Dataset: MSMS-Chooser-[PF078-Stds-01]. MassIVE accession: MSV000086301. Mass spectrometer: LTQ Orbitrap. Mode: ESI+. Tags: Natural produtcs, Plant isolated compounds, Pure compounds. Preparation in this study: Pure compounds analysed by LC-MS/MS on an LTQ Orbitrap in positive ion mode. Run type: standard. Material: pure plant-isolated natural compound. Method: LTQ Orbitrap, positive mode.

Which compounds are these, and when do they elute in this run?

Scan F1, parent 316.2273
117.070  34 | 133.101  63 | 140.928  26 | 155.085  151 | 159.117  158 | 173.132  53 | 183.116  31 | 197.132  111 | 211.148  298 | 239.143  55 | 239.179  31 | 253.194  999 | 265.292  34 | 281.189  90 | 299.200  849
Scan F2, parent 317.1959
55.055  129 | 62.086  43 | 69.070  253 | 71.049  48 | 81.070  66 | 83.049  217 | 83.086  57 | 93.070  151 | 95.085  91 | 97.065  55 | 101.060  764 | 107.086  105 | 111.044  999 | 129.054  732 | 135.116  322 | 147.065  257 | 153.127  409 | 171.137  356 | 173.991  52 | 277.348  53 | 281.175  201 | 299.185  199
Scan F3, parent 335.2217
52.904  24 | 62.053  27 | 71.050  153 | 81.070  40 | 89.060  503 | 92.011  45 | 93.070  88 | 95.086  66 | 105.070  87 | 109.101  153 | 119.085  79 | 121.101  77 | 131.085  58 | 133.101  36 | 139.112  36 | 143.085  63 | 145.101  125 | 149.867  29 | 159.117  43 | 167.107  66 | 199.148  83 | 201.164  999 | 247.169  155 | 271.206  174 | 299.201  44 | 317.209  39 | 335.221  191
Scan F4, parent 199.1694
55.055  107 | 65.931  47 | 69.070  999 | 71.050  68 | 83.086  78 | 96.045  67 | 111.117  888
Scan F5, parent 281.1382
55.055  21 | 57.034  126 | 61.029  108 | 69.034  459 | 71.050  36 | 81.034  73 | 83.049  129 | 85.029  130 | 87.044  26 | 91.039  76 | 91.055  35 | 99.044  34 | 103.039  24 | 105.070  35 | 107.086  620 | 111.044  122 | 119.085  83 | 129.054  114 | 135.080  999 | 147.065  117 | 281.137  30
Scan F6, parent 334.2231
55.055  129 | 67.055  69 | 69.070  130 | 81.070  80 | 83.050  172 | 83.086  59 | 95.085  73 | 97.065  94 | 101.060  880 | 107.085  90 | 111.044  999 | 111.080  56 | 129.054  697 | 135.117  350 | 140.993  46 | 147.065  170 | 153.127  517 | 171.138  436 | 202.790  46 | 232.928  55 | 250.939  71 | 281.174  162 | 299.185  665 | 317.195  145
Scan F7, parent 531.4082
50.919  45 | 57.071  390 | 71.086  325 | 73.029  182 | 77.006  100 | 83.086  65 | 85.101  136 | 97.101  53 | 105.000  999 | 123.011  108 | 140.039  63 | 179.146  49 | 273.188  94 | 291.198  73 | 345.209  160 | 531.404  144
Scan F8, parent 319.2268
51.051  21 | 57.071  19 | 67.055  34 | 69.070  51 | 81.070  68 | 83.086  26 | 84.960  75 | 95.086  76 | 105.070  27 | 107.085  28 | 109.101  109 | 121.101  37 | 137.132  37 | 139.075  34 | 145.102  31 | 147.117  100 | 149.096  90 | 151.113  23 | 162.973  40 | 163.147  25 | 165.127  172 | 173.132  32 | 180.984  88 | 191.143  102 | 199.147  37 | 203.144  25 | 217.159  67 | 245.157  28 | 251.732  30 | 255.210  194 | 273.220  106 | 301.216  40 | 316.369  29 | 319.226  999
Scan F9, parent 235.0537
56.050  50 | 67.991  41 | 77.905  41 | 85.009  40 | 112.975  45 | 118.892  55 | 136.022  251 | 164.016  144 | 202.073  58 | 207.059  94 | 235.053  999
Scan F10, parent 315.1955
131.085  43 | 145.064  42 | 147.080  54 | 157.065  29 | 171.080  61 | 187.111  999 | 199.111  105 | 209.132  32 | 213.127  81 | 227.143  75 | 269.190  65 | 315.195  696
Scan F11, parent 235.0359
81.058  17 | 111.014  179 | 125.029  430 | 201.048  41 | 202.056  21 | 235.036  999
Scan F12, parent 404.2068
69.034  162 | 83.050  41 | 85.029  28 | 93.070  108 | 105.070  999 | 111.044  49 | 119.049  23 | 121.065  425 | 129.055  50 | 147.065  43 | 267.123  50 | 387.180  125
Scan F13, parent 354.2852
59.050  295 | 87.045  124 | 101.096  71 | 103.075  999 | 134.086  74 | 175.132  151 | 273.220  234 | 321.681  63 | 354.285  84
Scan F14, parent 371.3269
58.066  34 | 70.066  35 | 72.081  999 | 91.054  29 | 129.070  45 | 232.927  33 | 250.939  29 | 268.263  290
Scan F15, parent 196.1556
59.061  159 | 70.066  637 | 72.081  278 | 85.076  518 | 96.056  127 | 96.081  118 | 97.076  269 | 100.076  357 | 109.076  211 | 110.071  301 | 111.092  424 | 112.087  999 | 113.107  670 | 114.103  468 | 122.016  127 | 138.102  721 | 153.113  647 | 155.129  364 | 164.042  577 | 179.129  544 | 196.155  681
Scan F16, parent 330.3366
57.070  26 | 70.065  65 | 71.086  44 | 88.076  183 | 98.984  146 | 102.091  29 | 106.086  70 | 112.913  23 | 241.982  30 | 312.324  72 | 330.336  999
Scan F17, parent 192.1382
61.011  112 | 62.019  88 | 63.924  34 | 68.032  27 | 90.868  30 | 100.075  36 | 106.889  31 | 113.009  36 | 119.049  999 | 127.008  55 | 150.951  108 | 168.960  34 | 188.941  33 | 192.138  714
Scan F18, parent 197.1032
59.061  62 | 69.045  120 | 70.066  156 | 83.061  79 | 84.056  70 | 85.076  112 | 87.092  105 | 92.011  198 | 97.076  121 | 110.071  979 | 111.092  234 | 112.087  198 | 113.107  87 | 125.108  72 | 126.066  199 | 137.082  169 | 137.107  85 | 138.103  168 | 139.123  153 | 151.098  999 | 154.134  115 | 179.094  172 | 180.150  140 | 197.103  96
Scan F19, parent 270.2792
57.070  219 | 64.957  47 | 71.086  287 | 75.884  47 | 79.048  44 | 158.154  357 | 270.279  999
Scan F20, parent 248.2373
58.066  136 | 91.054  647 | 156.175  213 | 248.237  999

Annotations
F1 (316.2273): Composition C20H30NO2+; not identified further. It comes off at 252 s.
Peaks:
133.101 C10H13+
155.085 C12H11+
159.117 C12H15+
173.132 C13H17+
197.132 C15H17+
211.148 C16H19+
239.143 C17H19O+
253.194 C19H25+
281.189 C20H25O+
299.200 C20H27O2+
F2 (317.1959): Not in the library, but it fragments like 3-hydroxydecanoyl glutamic acid (CCCCCCCC(O)CC(=O)NC(CCC(=O)O)C(=O)O) offset by -0.9952 = +CH -N. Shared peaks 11, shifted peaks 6. So [M+H]+ of C16H28O6. The link is tentative. It comes off at 191 s.
Peaks:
55.055 C4H7+
69.070 C5H9+
71.049 C4H7O+
81.070 C6H9+
83.049 C5H7O+
83.086 C6H11+
93.070 C7H9+
95.085 C7H11+
97.065 C6H9O+
101.060 C5H9O2+
107.086 C8H11+
129.054 C6H9O3+
135.116 C10H15+
147.065 C6H11O4+
153.127 C10H17O+
281.175 C16H25O4+
299.185 C16H27O5+
F3 (335.2217): C20H31O4+; most likely C20H30O4 as [M+H]+. No structure assigned. (p = 0.95). It comes off at 218 s.
Candidates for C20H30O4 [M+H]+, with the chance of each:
CC(C)C1(O)C=C2C(=O)CC3C(C)(C(=O)O)CCCC3(C)C2CC1 8%
CC1(C(=O)O)CCCC2(C)C3CC4OC(C)(C)C4(O)C=C3CCC12 4%
something else 88%
Peaks:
71.050 C4H7O+
93.070 C7H9+
95.086 C7H11+
105.070 C8H9+
109.101 C8H13+
119.085 C9H11+
121.101 C9H13+
131.085 C10H11+
143.085 C11H11+
145.101 C11H13+
159.117 C12H15+
167.107 C10H15O2+
199.148 C15H19+
201.164 C15H21+
247.169 C16H23O2+
271.206 C19H27O+
299.201 C20H27O2+
335.221 C20H31O4+ precursor
F4 (199.1694): Composition C12H23O2+; not identified further. It comes off at 313 s.
Candidates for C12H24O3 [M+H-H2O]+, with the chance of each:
CC(C)C(=O)OCC(C)(C)C(O)C(C)C 16%
something else 84%
Peaks:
55.055 C4H7+
69.070 C5H9+
71.050 C4H7O+
83.086 C6H11+
111.117 C8H15+
F5 (281.1382): Composition C15H21O5+; not identified further. It comes off at 229 s.
Candidates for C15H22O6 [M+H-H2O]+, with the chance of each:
Cc1ccc(C2OC(CO)C(O)C(C(O)CO)O2)cc1C 27%
Cc1ccc(C2OCC(O)C(C(O)C(O)CO)O2)cc1C 9%
Cc1ccc(C2OCC(O)C(C(O)C(O)CO)O2)c(C)c1 7%
something else 57%
Peaks:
57.034 C3H5O+
61.029 C2H5O2+
69.034 C4H5O+
81.034 C5H5O+
83.049 C5H7O+
85.029 C4H5O2+
91.039 C3H7O3+
107.086 C8H11+
111.044 C6H7O2+
119.085 C9H11+
129.054 C6H9O3+
135.080 C9H11O+
147.065 C6H11O4+
281.137 C15H21O5+ precursor
F6 (334.2231): C16H32NO6+; most likely C16H28O6 as [M+NH4]+. No structure assigned. It comes off at 188 s.
Candidates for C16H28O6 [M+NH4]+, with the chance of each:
O=C(O)CCCCCCCCCOC(=O)CCCCC(=O)O (in silico) 17%
something else 83%
Peaks:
55.055 C4H7+
67.055 C5H7+
69.070 C5H9+
81.070 C6H9+
83.050 C5H7O+
83.086 C6H11+
95.085 C7H11+
97.065 C6H9O+
101.060 C5H9O2+
107.085 C8H11+
111.044 C6H7O2+
111.080 C7H11O+
129.054 C6H9O3+
135.117 C10H15+
147.065 C6H11O4+
153.127 C10H17O+
171.138 C10H19O2+
281.174 C16H25O4+
299.185 C16H27O5+
317.195 C16H29O6+
F7 (531.4082): [M+H]+ of C30H58O5S; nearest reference CCCCCCCCCCCCOC(=O)CCSCCC(=O)OCCCCCCC(O)CCCCC, or a close isomer. Chain, branch and double-bond positions are not determined. It comes off at 450 s.
Peaks:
71.086 C5H11+
73.029 C3H5O2+
77.006 C2H5OS+
83.086 C6H11+
85.101 C6H13+
97.101 C7H13+
105.000 C3H5O2S+
123.011 C3H7O3S+
273.188 C15H29O2S+
291.198 C15H31O3S+
345.209 C18H33O4S+
531.404 C30H59O5S+ precursor
F8 (319.2268): Composition C20H31O3+; not identified further. Likely class: Prenol lipids. It comes off at 275 s.
Peaks:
57.071 C4H9+
67.055 C5H7+
69.070 C5H9+
81.070 C6H9+
83.086 C6H11+
95.086 C7H11+
105.070 C8H9+
107.085 C8H11+
109.101 C8H13+
121.101 C9H13+
137.132 C10H17+
139.075 C8H11O2+
145.102 C11H13+
147.117 C11H15+
149.096 C10H13O+
151.113 C10H15O+
163.147 C12H19+
165.127 C11H17O+
173.132 C13H17+
191.143 C13H19O+
199.147 C15H19+
203.144 C14H19O+
217.159 C15H21O+
255.210 C19H27+
273.220 C19H29O+
301.216 C20H29O2+
319.226 C20H31O3+ precursor
F9 (235.0537): Ion formula probably C11H11N2O2S+. (p = 0.68). It comes off at 160 s.
Candidates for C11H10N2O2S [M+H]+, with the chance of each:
N-cyclopropyl-5-thiophen-2-yl-3-isoxazolecarboxamide, O=C(NC1CC1)c1cc(-c2cccs2)on1 12%
something else 88%
Peaks:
56.050 C3H6N+
136.022 C7H6NS+
164.016 C8H6NOS+
202.073 C11H10N2O2+•
207.059 C10H11N2OS+
235.053 C11H11N2O2S+ precursor
F10 (315.1955): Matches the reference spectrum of 1,4a-dimethyl-9-oxo-7-propan-2-yl-3,4,10,10a-tetrahydro-2H-phenanthrene-1-carboxylic acid. Formula C20H26O3, ion [M+H]+, structure CC(C)c1ccc2c(c1)C(=O)CC1C(C)(C(=O)O)CCCC21C. (Lipids and lipid-like molecules / Prenol lipids). It comes off at 256 s.
Peaks:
131.085 C10H11+
145.064 C10H9O+
147.080 C10H11O+
171.080 C12H11O+
187.111 C13H15O+
199.111 C14H15O+
209.132 C16H17+
213.127 C15H17O+
227.143 C16H19O+
269.190 C19H25O+
315.195 C20H27O3+ precursor
F11 (235.0359): C11H11N2S2+; most likely C11H10N2S2 as [M+H]+. No structure assigned. It comes off at 185 s.
Peaks:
111.014 C5H5NS+•
125.029 C6H7NS+•
201.048 C11H9N2S+
235.036 C11H11N2S2+ precursor
F12 (404.2068): C22H30NO6+; most likely C22H26O6 as [M+NH4]+. No structure assigned. (p = 0.97). It comes off at 205 s.
Candidates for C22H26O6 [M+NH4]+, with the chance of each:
Cc1ccc(C2OC3COC(c4ccc(C)cc4)OC3C(C(O)CO)O2)cc1 47%
Cc1ccc(C2OCC(C(O)C(O)C3COC(c4ccc(C)cc4)O3)O2)cc1 9%
Cc1ccccc1C1OC2COC(c3ccccc3C)OC2C(C(O)CO)O1 4%
Cc1ccc(C2OCC(C3OC(c4ccc(C)cc4)OC3C(O)CO)O2)cc1 3%
something else 37%
Peaks:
69.034 C4H5O+
83.050 C5H7O+
93.070 C7H9+
105.070 C8H9+
111.044 C6H7O2+
121.065 C8H9O+
129.055 C6H9O3+
147.065 C6H11O4+
267.123 C14H19O5+
387.180 C22H27O6+
F13 (354.2852): C17H40NO6+; most likely C17H36O6 as [M+NH4]+. No structure assigned. Likely class: Organooxygen compounds. (p = 0.91). It comes off at 238 s.
Candidates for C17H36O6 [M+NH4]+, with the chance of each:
CCCCOCCOCCOCOCCOCCOCCCC 42%
something else 58%
Peaks:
59.050 C3H7O+
87.045 C4H7O2+
101.096 C6H13O+
103.075 C5H11O2+
175.132 C9H19O3+
354.285 C17H40NO6+ precursor
F14 (371.3269): Composition C21H43N2O3+; not identified further. It comes off at 242 s.
Peaks:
72.081 C4H10N+
129.070 C10H9+
268.263 C17H34NO+
F15 (196.1556): Composition C9H18N5+; not identified further. (p = 0.98). It comes off at 431 s.
Peaks:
59.061 C2H7N2+
70.066 C4H8N+
72.081 C4H10N+
85.076 C4H9N2+
96.056 C4H6N3+
96.081 C6H10N+
97.076 C5H9N2+
109.076 C6H9N2+
110.071 C5H8N3+
111.092 C6H11N2+
112.087 C5H10N3+
113.107 C6H13N2+
114.103 C5H12N3+
138.102 C7H12N3+
153.113 C7H13N4+
155.129 C7H15N4+
179.129 C9H15N4+
196.155 C9H18N5+ precursor
F16 (330.3366): Composition C20H44NO2+; not identified further. (p = 1.00). It comes off at 270 s.
Peaks:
57.070 C4H9+
71.086 C5H11+
312.324 C20H42NO+
330.336 C20H44NO2+ precursor
F17 (192.1382): Composition C12H18NO+; not identified further. Likely class: Benzene and substituted derivatives. It comes off at 171 s.
Peaks:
119.049 C8H7O+
192.138 C12H18NO+ precursor
F18 (197.1032): Composition C8H13N4O2+; not identified further. (p = 0.96). It comes off at 454 s.
Peaks:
59.061 C2H7N2+
69.045 C3H5N2+
70.066 C4H8N+
83.061 C4H7N2+
84.056 C3H6N3+
85.076 C4H9N2+
87.092 C4H11N2+
97.076 C5H9N2+
110.071 C5H8N3+
111.092 C6H11N2+
112.087 C5H10N3+
113.107 C6H13N2+
125.108 C7H13N2+
126.066 C5H8N3O+
137.082 C6H9N4+
138.103 C7H12N3+
151.098 C7H11N4+
179.094 C8H11N4O+
197.103 C8H13N4O2+ precursor
F19 (270.2792): C17H36NO+; most likely C17H35NO as [M+H]+. No structure assigned. It comes off at 351 s.
Candidates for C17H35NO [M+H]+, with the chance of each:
N,N-bis(2-ethylhexyl)formamide, CCCCC(CC)CN(C=O)CC(CC)CCCC 28%
N,N-dioctylformamide, CCCCCCCCN(C=O)CCCCCCCC 6%
N-octylnonanamide, CCCCCCCCNC(=O)CCCCCCCC 4%
something else 62%
Peaks:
57.070 C4H9+
71.086 C5H11+
158.154 C9H20NO+
270.279 C17H36NO+ precursor
F20 (248.2373): Composition C17H30N+; not identified further. (p = 1.00). It comes off at 178 s.
Peaks:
58.066 C3H8N+
91.054 C7H7+
156.175 C10H22N+
248.237 C17H30N+ precursor
